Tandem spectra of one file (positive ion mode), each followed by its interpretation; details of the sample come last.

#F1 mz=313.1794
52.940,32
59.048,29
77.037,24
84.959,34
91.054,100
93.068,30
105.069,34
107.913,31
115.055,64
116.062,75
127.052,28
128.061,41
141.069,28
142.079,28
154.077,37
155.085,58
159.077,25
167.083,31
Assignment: The ion is C20H25O3+. Confidence 1.00. Retention 5.4 min.
Peak formulas, by exact mass: m/z 155.085 C12H11+ loss of C8H14O3; m/z 154.077 C12H10+•; m/z 141.069 C11H9+ loss of C9H16O3; m/z 116.062 C9H8+•; m/z 115.055 C9H7+ loss of C11H18O3; m/z 105.069 C8H9+; m/z 91.054 C7H7+; m/z 59.048 C3H7O+

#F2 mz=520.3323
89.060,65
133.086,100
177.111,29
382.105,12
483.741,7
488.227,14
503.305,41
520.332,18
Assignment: Best structure, with high confidence: undecaethylene glycol, OCCOCCOCCOCCOCCOCCOCCOCCOCCOCCOCCO (C22H46O12, [M+NH4]+). Confidence 0.92. Retention 2.9 min.
Ranked candidates for C22H46O12 [M+NH4]+: undecaethylene glycol, OCCOCCOCCOCCOCCOCCOCCOCCOCCOCCOCCO (92%); none of these (8%)
Peak formulas, by exact mass: m/z 520.332 precursor; m/z 503.305 C22H47O12+ loss of NH3; m/z 177.111 C8H17O4+; m/z 133.086 C6H13O3+; m/z 89.060 C4H9O2+

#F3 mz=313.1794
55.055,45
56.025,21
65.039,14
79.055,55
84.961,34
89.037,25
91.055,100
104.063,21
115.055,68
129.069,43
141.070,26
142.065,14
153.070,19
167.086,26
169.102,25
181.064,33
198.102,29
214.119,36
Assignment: The ion is C20H25O3+. Confidence 0.99. Retention 5.6 min.
Peak formulas, by exact mass: m/z 167.086 C13H11+ loss of C7H14O3; m/z 153.070 C12H9+ loss of C8H16O3; m/z 141.070 C11H9+ loss of C9H16O3; m/z 129.069 C10H9+ loss of C10H16O3; m/z 115.055 C9H7+ loss of C11H18O3; m/z 104.063 C8H8+•; m/z 91.055 C7H7+; m/z 65.039 C5H5+; m/z 55.055 C4H7+

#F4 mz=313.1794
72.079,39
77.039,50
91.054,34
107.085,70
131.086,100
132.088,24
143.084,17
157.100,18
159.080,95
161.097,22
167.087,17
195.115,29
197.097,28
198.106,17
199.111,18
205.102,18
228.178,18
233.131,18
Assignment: The ion is C20H25O3+. Confidence 0.98. Retention 5.3 min.
Ranked candidates for C20H24O3 [M+H]+: trenbolone acetate, CC(=O)OC1CCC2C3CCC4=CC(=O)CCC4=C3C=CC12C (24%); none of these (76%)
Peak formulas, by exact mass: m/z 233.131 C18H17+ loss of C2H8O3; m/z 199.111 C14H15O+ loss of C6H10O2; m/z 197.097 C14H13O+ loss of C6H12O2; m/z 161.097 C11H13O+ loss of C9H12O2; m/z 159.080 C11H11O+ loss of C9H14O2; m/z 157.100 C12H13+ loss of C8H12O3; m/z 131.086 C10H11+ loss of C10H14O3; m/z 107.085 C8H11+; m/z 91.054 C7H7+; m/z 77.039 C6H5+

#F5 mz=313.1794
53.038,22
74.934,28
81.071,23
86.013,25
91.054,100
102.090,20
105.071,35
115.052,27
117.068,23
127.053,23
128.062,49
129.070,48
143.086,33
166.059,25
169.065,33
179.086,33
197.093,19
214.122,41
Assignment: The ion is C20H25O3+. Confidence 1.00. Retention 5.5 min.
Peak formulas, by exact mass: m/z 179.086 C14H11+ loss of C6H14O3; m/z 169.065 C12H9O+ loss of C8H16O2; m/z 143.086 C11H11+ loss of C9H14O3; m/z 129.070 C10H9+ loss of C10H16O3; m/z 128.062 C10H8+•; m/z 91.054 C7H7+; m/z 81.071 C6H9+; m/z 53.038 C4H5+

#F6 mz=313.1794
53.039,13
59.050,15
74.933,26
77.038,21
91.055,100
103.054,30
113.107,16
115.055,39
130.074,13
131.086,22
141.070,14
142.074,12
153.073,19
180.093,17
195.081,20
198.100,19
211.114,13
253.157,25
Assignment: The ion is C20H25O3+. Confidence 0.99. Retention 5.4 min.
Ranked candidates for C20H24O3 [M+H]+: trenbolone acetate, CC(=O)OC1CCC2C3CCC4=CC(=O)CCC4=C3C=CC12C (24%); C#CC1(O)CCC2C3CCC4=CC(=O)C=CC4(O)C3CCC21C (3%); none of these (73%)
Peak formulas, by exact mass: m/z 195.081 C14H11O+ loss of C6H14O2; m/z 180.093 C14H12+•; m/z 141.070 C11H9+ loss of C9H16O3; m/z 131.086 C10H11+ loss of C10H14O3; m/z 115.055 C9H7+ loss of C11H18O3; m/z 103.054 C8H7+; m/z 91.055 C7H7+; m/z 77.038 C6H5+; m/z 59.050 C3H7O+; m/z 53.039 C4H5+

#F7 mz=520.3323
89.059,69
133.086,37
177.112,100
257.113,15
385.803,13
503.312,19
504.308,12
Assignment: [M+NH4]+ of C22H46O12: undecaethylene glycol, OCCOCCOCCOCCOCCOCCOCCOCCOCCOCCOCCO, or an isomer much like it. Confidence 0.98. Retention 2.2 min.
Ranked candidates for C22H46O12 [M+NH4]+: undecaethylene glycol, OCCOCCOCCOCCOCCOCCOCCOCCOCCOCCOCCO (49%); none of these (51%)
Peak formulas, by exact mass: m/z 177.112 C8H17O4+; m/z 133.086 C6H13O3+; m/z 89.059 C4H9O2+

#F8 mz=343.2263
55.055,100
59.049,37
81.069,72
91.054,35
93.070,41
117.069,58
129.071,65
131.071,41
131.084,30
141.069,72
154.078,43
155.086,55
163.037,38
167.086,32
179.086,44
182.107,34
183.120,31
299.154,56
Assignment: The ion is C22H31O3+. Confidence 0.98. Retention 5.7 min.
Peak formulas, by exact mass: m/z 179.086 C14H11+ loss of C8H20O3; m/z 167.086 C13H11+ loss of C9H20O3; m/z 155.086 C12H11+ loss of C10H20O3; m/z 154.078 C12H10+•; m/z 141.069 C11H9+; m/z 117.069 C9H9+; m/z 93.070 C7H9+; m/z 91.054 C7H7+; m/z 81.069 C6H9+; m/z 59.049 C3H7O+; m/z 55.055 C4H7+

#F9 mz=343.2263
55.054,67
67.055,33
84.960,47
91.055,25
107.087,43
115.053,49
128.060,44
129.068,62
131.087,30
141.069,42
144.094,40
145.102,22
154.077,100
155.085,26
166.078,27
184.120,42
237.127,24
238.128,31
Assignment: The ion is C22H31O3+. Confidence 0.99. Retention 5.5 min.
Ranked candidates for C22H32O4 [M+H-H2O]+: Iloprost, CC#CCC(C)C(O)C=CC1C(O)CC2CC(=CCCCC(=O)O)CC21 (13%); none of these (87%)
Peak formulas, by exact mass: m/z 166.078 C13H10+•; m/z 155.085 C12H11+ loss of C10H20O3; m/z 154.077 C12H10+•; m/z 145.102 C11H13+ loss of C11H18O3; m/z 144.094 C11H12+•; m/z 141.069 C11H9+; m/z 115.053 C9H7+; m/z 67.055 C5H7+; m/z 55.054 C4H7+

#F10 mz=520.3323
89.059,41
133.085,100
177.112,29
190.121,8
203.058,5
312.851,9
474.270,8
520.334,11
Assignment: Best structure, with high confidence: undecaethylene glycol, OCCOCCOCCOCCOCCOCCOCCOCCOCCOCCOCCO (C22H46O12, [M+NH4]+). Confidence 0.92. Retention 3.1 min.
Ranked candidates for C22H46O12 [M+NH4]+: undecaethylene glycol, OCCOCCOCCOCCOCCOCCOCCOCCOCCOCCOCCO (92%); none of these (8%)
Peak formulas, by exact mass: m/z 520.334 precursor; m/z 177.112 C8H17O4+; m/z 133.085 C6H13O3+; m/z 89.059 C4H9O2+

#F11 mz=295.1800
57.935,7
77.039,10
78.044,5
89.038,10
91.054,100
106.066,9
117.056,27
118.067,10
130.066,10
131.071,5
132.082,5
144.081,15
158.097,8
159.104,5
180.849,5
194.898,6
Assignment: The ion is C19H23N2O+. Confidence 0.99. Retention 3.7 min.
Peak formulas, by exact mass: m/z 158.097 C11H12N+ loss of C8H11NO; m/z 144.081 C10H10N+ loss of C9H13NO; m/z 130.066 C9H8N+ loss of C10H15NO; m/z 91.054 C7H7+; m/z 89.038 C7H5+; m/z 77.039 C6H5+

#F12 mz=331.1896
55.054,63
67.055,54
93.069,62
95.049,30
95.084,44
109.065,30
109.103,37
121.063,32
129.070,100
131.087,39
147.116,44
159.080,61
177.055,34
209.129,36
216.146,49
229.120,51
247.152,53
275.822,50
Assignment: The ion is C20H27O4+. Confidence 0.93. Retention 5.4 min.
Peak formulas, by exact mass: m/z 177.055 C10H9O3+ loss of C10H18O; m/z 159.080 C11H11O+ loss of C9H16O3; m/z 147.116 C11H15+ loss of C9H12O4; m/z 129.070 C10H9+; m/z 109.065 C7H9O+; m/z 95.049 C6H7O+; m/z 93.069 C7H9+; m/z 67.055 C5H7+; m/z 55.054 C4H7+

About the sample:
Sample origin: Tolypocladium inflatum
MS platform: 6545 Q-TOF LC/MS
Preparation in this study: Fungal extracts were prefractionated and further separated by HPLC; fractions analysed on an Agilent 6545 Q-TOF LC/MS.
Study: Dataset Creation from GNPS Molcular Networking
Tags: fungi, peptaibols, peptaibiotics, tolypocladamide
